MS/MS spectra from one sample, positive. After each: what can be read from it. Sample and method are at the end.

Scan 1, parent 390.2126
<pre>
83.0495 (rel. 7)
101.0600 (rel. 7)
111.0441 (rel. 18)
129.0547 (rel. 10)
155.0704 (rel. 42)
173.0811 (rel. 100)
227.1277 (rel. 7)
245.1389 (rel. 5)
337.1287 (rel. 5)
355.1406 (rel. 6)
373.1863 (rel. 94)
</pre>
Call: Ion C18H32NO8+, likely [M+NH4]+ of C18H28O8; structure open. Eluted at 4.4 min.
Peaks: 373.1863 C18H29O8+ | 245.1389 C12H21O5+ | 227.1277 C12H19O4+ | 173.0811 C8H13O4+ | 155.0704 C8H11O3+ | 111.0441 C6H7O2+ | 101.0600 C5H9O2+ | 83.0495 C5H7O+
Chance of each structure for C18H28O8 [M+NH4]+: O=C1CCCCC(=O)OCCOC(=O)CCCCC(=O)OCCCCO1 (in silico) 11% | something else 89%

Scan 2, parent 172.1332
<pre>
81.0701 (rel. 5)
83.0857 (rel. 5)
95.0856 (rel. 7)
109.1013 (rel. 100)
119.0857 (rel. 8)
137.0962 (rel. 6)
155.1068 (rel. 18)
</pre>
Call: Ion C9H18NO2+, likely [M+NH4]+ of C9H14O2; structure open. Eluted at 4.3 min.
Peaks: 155.1068 C9H15O2+ | 137.0962 C9H13O+ | 119.0857 C9H11+ | 109.1013 C8H13+ | 95.0856 C7H11+ | 83.0857 C6H11+ | 81.0701 C6H9+

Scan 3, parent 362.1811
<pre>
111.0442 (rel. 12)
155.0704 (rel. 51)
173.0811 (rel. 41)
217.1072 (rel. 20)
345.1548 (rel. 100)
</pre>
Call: Ion C16H28NO8+, likely [M+NH4]+ of C16H24O8; structure open. Likely class: Carboxylic acids and derivatives. Eluted at 4.4 min.
Peaks: 345.1548 C16H25O8+ | 217.1072 C10H17O5+ | 173.0811 C8H13O4+ | 155.0704 C8H11O3+ | 111.0442 C6H7O2+
Chance of each structure for C16H24O8 [M+NH4]+: 1,4,11,14-tetraoxacycloicosane-5,10,15,20-tetrone, O=C1CCCCC(=O)OCCOC(=O)CCCCC(=O)OCCO1 44% | 1,6,11,16-tetraoxacycloicosane-2,5,12,15-tetrone, O=C1CCC(=O)OCCCCOC(=O)CCC(=O)OCCCCO1 3% | something else 53%

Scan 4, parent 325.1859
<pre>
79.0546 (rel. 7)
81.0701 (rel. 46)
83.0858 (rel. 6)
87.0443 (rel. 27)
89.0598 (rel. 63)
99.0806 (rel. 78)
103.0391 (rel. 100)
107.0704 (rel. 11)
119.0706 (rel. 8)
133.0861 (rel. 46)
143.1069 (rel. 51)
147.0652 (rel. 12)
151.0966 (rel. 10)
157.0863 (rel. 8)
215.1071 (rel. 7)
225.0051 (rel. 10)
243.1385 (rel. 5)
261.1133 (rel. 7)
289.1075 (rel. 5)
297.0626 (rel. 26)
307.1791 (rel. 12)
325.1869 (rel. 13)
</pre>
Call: Ion C14H29O8+, likely [M+H]+ of C14H28O8; structure open. Likely class: Carboxylic acids and derivatives. Eluted at 4.4 min.
Peaks: 325.1869 C14H29O8+ (precursor) | 157.0863 C8H13O3+ | 151.0966 C6H15O4+ | 147.0652 C6H11O4+ | 143.1069 C8H15O2+ | 133.0861 C6H13O3+ | 119.0706 C5H11O3+ | 107.0704 C4H11O3+ | 103.0391 C4H7O3+ | 99.0806 C6H11O+ | 89.0598 C4H9O2+ | 87.0443 C4H7O2+ | 83.0858 C6H11+ | 81.0701 C6H9+ | 79.0546 C6H7+

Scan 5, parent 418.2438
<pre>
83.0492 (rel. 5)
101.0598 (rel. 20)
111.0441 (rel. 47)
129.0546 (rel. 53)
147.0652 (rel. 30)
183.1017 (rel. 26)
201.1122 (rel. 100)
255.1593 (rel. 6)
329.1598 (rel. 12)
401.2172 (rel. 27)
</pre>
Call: Formula C20H32O8, ion [M+NH4]+. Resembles (AA-BD)2 cylic (C1CCC(=O)OCCCCOC(=O)CCCCC(=O)OCCCCOC(=O)C1) but not peak for peak; possibly an isomer. Eluted at 4.3 min.
Peaks: 401.2172 C20H33O8+ | 255.1593 C14H23O4+ | 201.1122 C10H17O4+ | 183.1017 C10H15O3+ | 147.0652 C6H11O4+ | 111.0441 C6H7O2+ | 101.0598 C5H9O2+ | 83.0492 C5H7O+

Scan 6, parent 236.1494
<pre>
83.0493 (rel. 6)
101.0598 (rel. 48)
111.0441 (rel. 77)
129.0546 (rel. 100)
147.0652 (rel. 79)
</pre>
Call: Composition C10H22NO5+; not identified further. Eluted at 4.3 min.
Peaks: 147.0652 C6H11O4+ | 111.0441 C6H7O2+ | 101.0598 C5H9O2+ | 83.0493 C5H7O+

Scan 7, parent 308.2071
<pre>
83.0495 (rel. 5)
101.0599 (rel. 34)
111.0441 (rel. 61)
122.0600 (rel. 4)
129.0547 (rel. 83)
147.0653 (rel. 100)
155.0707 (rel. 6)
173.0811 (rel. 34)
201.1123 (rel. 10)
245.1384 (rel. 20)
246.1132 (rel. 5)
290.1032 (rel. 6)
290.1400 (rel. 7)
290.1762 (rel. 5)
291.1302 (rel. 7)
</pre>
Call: Ion C14H30NO6+, likely [M+NH4]+ of C14H26O6; structure open. Likely class: Fatty Acyls. Eluted at 4.4 min.
Peaks: 245.1384 C12H21O5+ | 155.0707 C8H11O3+ | 147.0653 C6H11O4+ | 111.0441 C6H7O2+ | 101.0599 C5H9O2+ | 83.0495 C5H7O+
Chance of each structure for C14H26O6 [M+NH4]+: AA-BD2 linear, O=C(CCCCC(=O)OCCCCO)OCCCCO 8% | bis(1-hydroxybutyl) hexanedioate, CCCC(O)OC(=O)CCCCC(=O)OC(O)CCC 5% | something else 87%

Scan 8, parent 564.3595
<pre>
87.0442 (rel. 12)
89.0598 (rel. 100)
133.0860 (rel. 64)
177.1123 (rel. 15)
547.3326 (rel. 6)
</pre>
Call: [M+NH4]+, C24H50O13, OCCOCCOCCOCCOCCOCCOCCOCCOCCOCCOCCOCCO, dodecaethylene glycol [level 2] Isomers are not excluded. Eluted at 4.4 min.
Peaks: 547.3326 C24H51O13+ | 177.1123 C8H17O4+ from *CCOCCOCCOCCO | 133.0860 C6H13O3+ from *CCOCCOCCO | 89.0598 C4H9O2+ from *CCOCCO | 87.0442 C4H7O2+

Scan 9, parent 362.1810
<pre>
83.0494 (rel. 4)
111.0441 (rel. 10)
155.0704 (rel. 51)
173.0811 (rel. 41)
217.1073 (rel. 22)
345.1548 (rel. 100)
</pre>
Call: Ion C16H28NO8+, likely [M+NH4]+ of C16H24O8; structure open. Likely class: Carboxylic acids and derivatives. Eluted at 4.3 min.
Peaks: 345.1548 C16H25O8+ | 217.1073 C10H17O5+ | 173.0811 C8H13O4+ | 155.0704 C8H11O3+ | 111.0441 C6H7O2+ | 83.0494 C5H7O+
Chance of each structure for C16H24O8 [M+NH4]+: 1,4,11,14-tetraoxacycloicosane-5,10,15,20-tetrone, O=C1CCCCC(=O)OCCOC(=O)CCCCC(=O)OCCO1 44% | 1,6,11,16-tetraoxacycloicosane-2,5,12,15-tetrone, O=C1CCC(=O)OCCCCOC(=O)CCC(=O)OCCCCO1 3% | something else 53%

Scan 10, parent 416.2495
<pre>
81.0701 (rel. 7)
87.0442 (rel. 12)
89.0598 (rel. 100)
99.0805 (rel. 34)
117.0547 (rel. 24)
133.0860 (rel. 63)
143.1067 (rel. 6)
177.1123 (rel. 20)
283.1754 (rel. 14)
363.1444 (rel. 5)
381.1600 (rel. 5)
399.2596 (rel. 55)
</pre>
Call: Ion C17H38NO10+, likely [M+NH4]+ of C17H34O10; structure open. Eluted at 4.5 min.
Peaks: 283.1754 C12H27O7+ | 177.1123 C8H17O4+ | 143.1067 C8H15O2+ | 133.0860 C6H13O3+ | 117.0547 C5H9O3+ | 99.0805 C6H11O+ | 89.0598 C4H9O2+ | 87.0442 C4H7O2+ | 81.0701 C6H9+
Chance of each structure for C17H34O10 [M+NH4]+: O=C(O)CCOCCOCCOCCOCCOCCOCCOCCO 9% | COC(=O)COCCOCCOCCOCCOCCOCCOCCO 9% | something else 82%

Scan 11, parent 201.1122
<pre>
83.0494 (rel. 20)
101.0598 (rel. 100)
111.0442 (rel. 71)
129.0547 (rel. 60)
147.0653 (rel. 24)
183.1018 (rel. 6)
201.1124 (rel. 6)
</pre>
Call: Composition C10H17O4+; not identified further. Possibly formed in the source. Eluted at 4.4 min.
Peaks: 201.1124 C10H17O4+ (precursor) | 183.1018 C10H15O3+ | 147.0653 C6H11O4+ | 111.0442 C6H7O2+ | 101.0598 C5H9O2+ | 83.0494 C5H7O+

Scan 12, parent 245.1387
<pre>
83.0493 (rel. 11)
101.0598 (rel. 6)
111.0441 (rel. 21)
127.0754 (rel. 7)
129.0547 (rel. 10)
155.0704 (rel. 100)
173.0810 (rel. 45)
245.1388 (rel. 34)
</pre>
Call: Composition C12H21O5+; not identified further. Eluted at 4.4 min.
Peaks: 245.1388 C12H21O5+ (precursor) | 173.0810 C8H13O4+ | 155.0704 C8H11O3+ | 127.0754 C7H11O2+ | 111.0441 C6H7O2+ | 101.0598 C5H9O2+ | 83.0493 C5H7O+

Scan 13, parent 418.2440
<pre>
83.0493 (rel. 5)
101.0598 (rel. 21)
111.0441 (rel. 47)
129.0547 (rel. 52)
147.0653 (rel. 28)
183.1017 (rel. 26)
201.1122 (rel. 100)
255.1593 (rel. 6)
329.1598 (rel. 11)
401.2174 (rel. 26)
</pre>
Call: [M+NH4]+ of C20H32O8. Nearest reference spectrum (AA-BD)2 cylic, O=C1CCCCC(=O)OCCCCOC(=O)CCCCC(=O)OCCCCO1; the fit is partial, so an isomer is as likely. Eluted at 4.4 min.
Peaks: 401.2174 C20H33O8+ | 255.1593 C14H23O4+ | 201.1122 C10H17O4+ | 183.1017 C10H15O3+ | 147.0653 C6H11O4+ | 111.0441 C6H7O2+ | 101.0598 C5H9O2+ | 83.0493 C5H7O+

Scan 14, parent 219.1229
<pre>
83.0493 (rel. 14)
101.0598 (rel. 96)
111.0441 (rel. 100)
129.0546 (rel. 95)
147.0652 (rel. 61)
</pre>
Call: Ion C10H19O5+, likely [M+H]+ of C10H18O5; structure open. Eluted at 4.4 min.
Peaks: 147.0652 C6H11O4+ | 111.0441 C6H7O2+ | 101.0598 C5H9O2+ | 83.0493 C5H7O+

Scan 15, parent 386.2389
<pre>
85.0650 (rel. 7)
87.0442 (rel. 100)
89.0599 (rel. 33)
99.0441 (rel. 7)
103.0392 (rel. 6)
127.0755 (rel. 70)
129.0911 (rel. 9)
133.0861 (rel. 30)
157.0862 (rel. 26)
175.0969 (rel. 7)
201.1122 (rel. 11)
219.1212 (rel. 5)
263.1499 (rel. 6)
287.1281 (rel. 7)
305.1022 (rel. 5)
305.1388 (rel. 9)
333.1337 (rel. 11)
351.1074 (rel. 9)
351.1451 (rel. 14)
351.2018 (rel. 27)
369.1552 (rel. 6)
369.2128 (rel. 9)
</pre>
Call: Ion C16H36NO9+, likely [M+NH4]+ of C16H32O9; structure open. Eluted at 4.4 min.
Peaks: 369.2128 C16H33O9+ | 351.2018 C16H31O8+ | 201.1122 C10H17O4+ | 175.0969 C8H15O4+ | 157.0862 C8H13O3+ | 133.0861 C6H13O3+ | 129.0911 C7H13O2+ | 127.0755 C7H11O2+ | 103.0392 C4H7O3+ | 99.0441 C5H7O2+ | 89.0599 C4H9O2+ | 87.0442 C4H7O2+ | 85.0650 C5H9O+

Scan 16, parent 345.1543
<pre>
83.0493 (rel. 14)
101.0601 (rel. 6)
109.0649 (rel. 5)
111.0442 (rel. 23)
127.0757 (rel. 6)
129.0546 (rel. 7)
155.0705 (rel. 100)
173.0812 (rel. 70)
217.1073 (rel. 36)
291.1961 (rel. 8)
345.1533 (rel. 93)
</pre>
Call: Composition C16H25O8+; not identified further. Eluted at 4.3 min.
Peaks: 345.1533 C16H25O8+ (precursor) | 217.1073 C10H17O5+ | 173.0812 C8H13O4+ | 155.0705 C8H11O3+ | 127.0757 C7H11O2+ | 111.0442 C6H7O2+ | 109.0649 C7H9O+ | 101.0601 C5H9O2+ | 83.0493 C5H7O+

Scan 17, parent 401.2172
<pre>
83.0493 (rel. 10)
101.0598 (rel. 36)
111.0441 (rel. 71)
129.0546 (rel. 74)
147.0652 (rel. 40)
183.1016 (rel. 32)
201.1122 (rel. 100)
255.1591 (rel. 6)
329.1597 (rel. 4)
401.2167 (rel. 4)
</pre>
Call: Composition C20H33O8+; not identified further. Eluted at 4.3 min.
Peaks: 401.2167 C20H33O8+ (precursor) | 329.1597 C16H25O7+ | 255.1591 C14H23O4+ | 201.1122 C10H17O4+ | 183.1016 C10H15O3+ | 147.0652 C6H11O4+ | 111.0441 C6H7O2+ | 101.0598 C5H9O2+ | 83.0493 C5H7O+

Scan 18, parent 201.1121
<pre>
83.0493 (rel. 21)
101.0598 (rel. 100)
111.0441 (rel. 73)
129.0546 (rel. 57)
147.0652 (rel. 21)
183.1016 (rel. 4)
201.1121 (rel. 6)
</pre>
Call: Composition C10H17O4+; not identified further. Possibly formed in the source. Eluted at 4.3 min.
Peaks: 201.1121 C10H17O4+ (precursor) | 183.1016 C10H15O3+ | 147.0652 C6H11O4+ | 111.0441 C6H7O2+ | 101.0598 C5H9O2+ | 83.0493 C5H7O+

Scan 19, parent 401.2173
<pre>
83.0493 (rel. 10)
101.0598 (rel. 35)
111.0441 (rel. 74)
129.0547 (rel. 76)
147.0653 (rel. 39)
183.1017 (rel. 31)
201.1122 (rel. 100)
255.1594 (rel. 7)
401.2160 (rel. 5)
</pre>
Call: Composition C20H33O8+; not identified further. Likely class: Carboxylic acids and derivatives. Eluted at 4.4 min.
Peaks: 401.2160 C20H33O8+ (precursor) | 255.1594 C14H23O4+ | 201.1122 C10H17O4+ | 183.1017 C10H15O3+ | 147.0653 C6H11O4+ | 111.0441 C6H7O2+ | 101.0598 C5H9O2+ | 83.0493 C5H7O+

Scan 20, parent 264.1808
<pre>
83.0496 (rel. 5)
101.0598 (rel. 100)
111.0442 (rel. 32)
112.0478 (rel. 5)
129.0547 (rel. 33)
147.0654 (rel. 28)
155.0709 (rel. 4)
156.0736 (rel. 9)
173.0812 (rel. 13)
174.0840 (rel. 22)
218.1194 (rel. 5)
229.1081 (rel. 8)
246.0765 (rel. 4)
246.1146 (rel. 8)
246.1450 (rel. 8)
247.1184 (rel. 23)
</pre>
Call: Ion C12H26NO5+, likely [M+NH4]+ of C12H22O5; structure open. Eluted at 4.4 min.
Peaks: 147.0654 C6H11O4+ | 111.0442 C6H7O2+ | 101.0598 C5H9O2+ | 83.0496 C5H7O+

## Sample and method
Source given for the study: environmental samples
Instrument: Q Exactive
Study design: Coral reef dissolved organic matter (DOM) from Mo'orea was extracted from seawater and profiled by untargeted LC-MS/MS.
Method: Q Exactive LC-MS/MS, PPL extract
Material: seawater DOM (PPL extract)
Setting: coral reef, Mo'orea
Data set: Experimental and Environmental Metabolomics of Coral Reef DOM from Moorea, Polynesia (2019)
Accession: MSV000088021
